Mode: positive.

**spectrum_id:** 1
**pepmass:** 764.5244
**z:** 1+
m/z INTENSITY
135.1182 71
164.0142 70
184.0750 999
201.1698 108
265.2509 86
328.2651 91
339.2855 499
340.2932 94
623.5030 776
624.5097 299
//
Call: Composition C43H75NO8P+; not identified further. Observed at 529 s.
Peak assignments: 184.0750 = C12H10NO+; 265.2509 = C18H33O+; 328.2651 = C22H34NO+; 623.5030 = C41H67O4+; 624.5097 = C37H71NO4P+

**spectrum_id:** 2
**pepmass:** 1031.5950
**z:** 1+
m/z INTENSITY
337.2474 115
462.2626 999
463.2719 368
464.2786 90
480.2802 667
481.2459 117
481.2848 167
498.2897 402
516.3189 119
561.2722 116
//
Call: Composition C52H91N2O14S2+; not identified further. Class: Steroids and steroid derivatives. Observed at 261 s.
Peak assignments: 337.2474 = C19H33N2O3+; 462.2626 = C29H36NO4+; 464.2786 = C29H38NO4+

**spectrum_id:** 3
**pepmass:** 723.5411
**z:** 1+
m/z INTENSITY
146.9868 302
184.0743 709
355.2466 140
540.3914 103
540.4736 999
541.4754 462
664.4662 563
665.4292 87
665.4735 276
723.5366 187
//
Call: C39H77N2NaO6P+; most likely C39H77N2O6P as [M+Na]+. No structure assigned. Class: Sphingolipids. Observed at 488 s.
Peak assignments: 540.4736 = C34H63NNaO2+; 664.4662 = C36H68NNaO6P+ (loss of C3H9N); 723.5366 = C39H77N2NaO6P+ (precursor)

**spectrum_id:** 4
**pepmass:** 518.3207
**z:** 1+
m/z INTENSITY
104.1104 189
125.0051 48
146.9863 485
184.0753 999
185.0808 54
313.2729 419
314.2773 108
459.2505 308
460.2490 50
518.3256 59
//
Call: Composition C24H50NNaO7P+; not identified further. Observed at 349 s.
Peak assignments: 184.0753 = C12H10NO+; 313.2729 = C19H37O3+; 459.2505 = C21H41NaO7P+ (loss of C3H9N); 518.3256 = C24H50NNaO7P+ (precursor)

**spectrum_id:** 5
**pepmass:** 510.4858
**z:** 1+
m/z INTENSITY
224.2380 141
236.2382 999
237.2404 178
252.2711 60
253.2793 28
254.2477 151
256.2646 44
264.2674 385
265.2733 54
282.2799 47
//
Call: Cer 32:1;O2, C32H63NO3, [M+H]+; ceramide by its class-specific fragments. Observed at 536 s.
Peak assignments: 224.2380 = C15H30N+; 236.2382 = C16H30N+; 254.2477 = C16H32NO+; 256.2646 = C16H34NO+; 264.2674 = C18H34N+; 282.2799 = C18H36NO+

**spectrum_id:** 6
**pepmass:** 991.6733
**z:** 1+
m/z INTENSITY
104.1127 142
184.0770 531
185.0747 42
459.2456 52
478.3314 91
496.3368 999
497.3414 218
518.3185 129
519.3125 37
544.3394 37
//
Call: Composition C48H101N2O14P2+; not identified further. Observed at 356 s.
Peak assignments: 184.0770 = C12H10NO+

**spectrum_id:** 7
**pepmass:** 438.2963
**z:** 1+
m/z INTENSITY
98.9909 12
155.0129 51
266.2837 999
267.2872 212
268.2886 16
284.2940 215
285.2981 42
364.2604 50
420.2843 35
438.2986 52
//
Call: C21H44NO6P, seen as [M+H]+: LPE O-16:1. The chain is known only by its carbons and double bonds. Observed at 359 s.
Peak assignments: 266.2837 = C18H36N+; 284.2940 = C18H38NO+; 364.2604 = C18H39NO4P+ (loss of C3H6O2); 438.2986 = C21H45NO6P+ (precursor)

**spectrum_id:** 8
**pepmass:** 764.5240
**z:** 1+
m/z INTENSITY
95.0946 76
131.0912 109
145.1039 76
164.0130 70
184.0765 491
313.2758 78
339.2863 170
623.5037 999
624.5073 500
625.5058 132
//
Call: Composition C43H75NO8P+; not identified further. Observed at 543 s.
Peak assignments: 184.0765 = C12H10NO+; 623.5037 = C41H67O4+

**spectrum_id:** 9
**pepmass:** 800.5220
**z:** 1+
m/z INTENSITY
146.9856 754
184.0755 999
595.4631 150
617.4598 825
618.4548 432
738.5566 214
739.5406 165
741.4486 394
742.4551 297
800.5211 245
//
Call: Composition C44H76NNaO8P+; not identified further. Observed at 509 s.
Peak assignments: 184.0755 = C12H10NO+; 617.4598 = C41H61O4+; 741.4486 = C41H67NaO8P+ (loss of C3H9N); 742.4551 = C41H68NaO8P+•; 800.5211 = C44H76NNaO8P+ (precursor)

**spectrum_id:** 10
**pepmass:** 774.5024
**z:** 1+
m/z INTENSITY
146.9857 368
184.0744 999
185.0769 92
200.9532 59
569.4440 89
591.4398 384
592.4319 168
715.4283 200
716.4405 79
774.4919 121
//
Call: Composition C42H74NNaO8P+; not identified further. Observed at 504 s.
Peak assignments: 715.4283 = C39H65NaO8P+ (loss of C3H9N)

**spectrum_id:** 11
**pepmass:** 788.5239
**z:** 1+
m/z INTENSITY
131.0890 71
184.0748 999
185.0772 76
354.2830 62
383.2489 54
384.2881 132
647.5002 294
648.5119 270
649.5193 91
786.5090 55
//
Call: Composition C45H75NO8P+; not identified further. Observed at 515 s.
Peak assignments: 184.0748 = C12H10NO+; 648.5119 = C39H71NO4P+; 649.5193 = C43H69O4+

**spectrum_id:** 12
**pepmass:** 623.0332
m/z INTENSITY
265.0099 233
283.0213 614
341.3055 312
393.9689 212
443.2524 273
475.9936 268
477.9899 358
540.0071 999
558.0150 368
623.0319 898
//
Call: No annotation. Observed at 398 s.

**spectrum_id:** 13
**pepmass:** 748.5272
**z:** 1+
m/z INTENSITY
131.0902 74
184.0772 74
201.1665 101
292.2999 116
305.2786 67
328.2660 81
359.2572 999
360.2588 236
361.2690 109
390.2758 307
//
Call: Composition C43H75NO7P+; not identified further. Observed at 556 s.
Peak assignments: 292.2999 = C20H38N+; 328.2660 = C22H34NO+; 359.2572 = C23H35O3+; 390.2758 = C20H41NO4P+

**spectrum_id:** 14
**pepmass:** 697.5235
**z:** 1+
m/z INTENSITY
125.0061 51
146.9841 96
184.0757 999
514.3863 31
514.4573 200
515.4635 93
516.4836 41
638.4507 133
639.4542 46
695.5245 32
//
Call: Composition C37H75N2NaO6P+; not identified further. Observed at 492 s.
Peak assignments: 146.9841 = C4H4O4P+; 184.0757 = C12H10NO+; 638.4507 = C34H66NNaO6P+ (loss of C3H9N)

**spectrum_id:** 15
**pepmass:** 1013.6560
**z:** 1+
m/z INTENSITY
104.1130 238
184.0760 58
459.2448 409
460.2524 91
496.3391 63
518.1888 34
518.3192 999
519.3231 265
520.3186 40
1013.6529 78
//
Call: Composition C48H100N2NaO14P2+; not identified further. Class: Glycerophospholipids. Observed at 354 s.
Peak assignments: 184.0760 = C12H10NO+; 1013.6529 = C48H100N2NaO14P2+ (precursor)

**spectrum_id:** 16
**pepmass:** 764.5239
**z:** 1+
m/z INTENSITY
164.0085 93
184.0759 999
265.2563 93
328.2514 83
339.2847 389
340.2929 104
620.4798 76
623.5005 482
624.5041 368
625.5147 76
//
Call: Composition C43H75NO8P+; not identified further. Observed at 537 s.
Peak assignments: 184.0759 = C12H10NO+; 620.4798 = C37H67NO4P+

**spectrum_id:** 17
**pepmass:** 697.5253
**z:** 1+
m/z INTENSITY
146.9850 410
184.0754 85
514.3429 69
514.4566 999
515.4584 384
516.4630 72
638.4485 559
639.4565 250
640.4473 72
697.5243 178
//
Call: C37H75N2NaO6P+; most likely C37H75N2O6P as [M+Na]+. No structure assigned. Observed at 474 s.
Peak assignments: 146.9850 = C4H4O4P+; 184.0754 = C12H10NO+; 638.4485 = C34H66NNaO6P+ (loss of C3H9N); 697.5243 = C37H75N2NaO6P+ (precursor)

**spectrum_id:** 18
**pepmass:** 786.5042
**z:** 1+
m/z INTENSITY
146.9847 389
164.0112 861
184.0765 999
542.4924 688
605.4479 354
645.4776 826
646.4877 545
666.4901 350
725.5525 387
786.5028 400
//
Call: Composition C43H74NNaO8P+; not identified further. Another ion of the same compound would help confirm this. Observed at 528 s.
Peak assignments: 146.9847 = C4H4O4P+; 184.0765 = C12H10NO+; 646.4877 = C42H64NO4+; 786.5028 = C43H74NNaO8P+ (precursor)

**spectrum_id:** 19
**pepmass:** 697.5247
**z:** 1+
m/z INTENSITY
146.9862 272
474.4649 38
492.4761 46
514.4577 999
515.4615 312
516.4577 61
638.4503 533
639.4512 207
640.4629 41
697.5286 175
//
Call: C37H75N2NaO6P+; most likely C37H75N2O6P as [M+Na]+. No structure assigned. Observed at 476 s.
Peak assignments: 514.4577 = C32H61NNaO2+; 638.4503 = C34H66NNaO6P+ (loss of C3H9N); 697.5286 = C37H75N2NaO6P+ (precursor)

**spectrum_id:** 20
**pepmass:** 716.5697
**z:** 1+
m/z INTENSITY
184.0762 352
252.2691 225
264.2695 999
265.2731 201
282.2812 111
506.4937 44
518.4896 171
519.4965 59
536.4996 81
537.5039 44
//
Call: C40H77NO9, [M+H]+: HexCer 34:1;O3 or an isomer (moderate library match). Observed at 507 s.
Peak assignments: 184.0762 = C12H10NO+; 252.2691 = C17H34N+; 264.2695 = C18H34N+; 282.2812 = C18H36NO+; 506.4937 = C33H64NO2+

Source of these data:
Source given for the study: animalia
Mass spectrometer: maXis
Preparation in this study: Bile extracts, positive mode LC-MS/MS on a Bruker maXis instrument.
Material: bile
Method: positive mode LC-MS/MS, maXis
Title: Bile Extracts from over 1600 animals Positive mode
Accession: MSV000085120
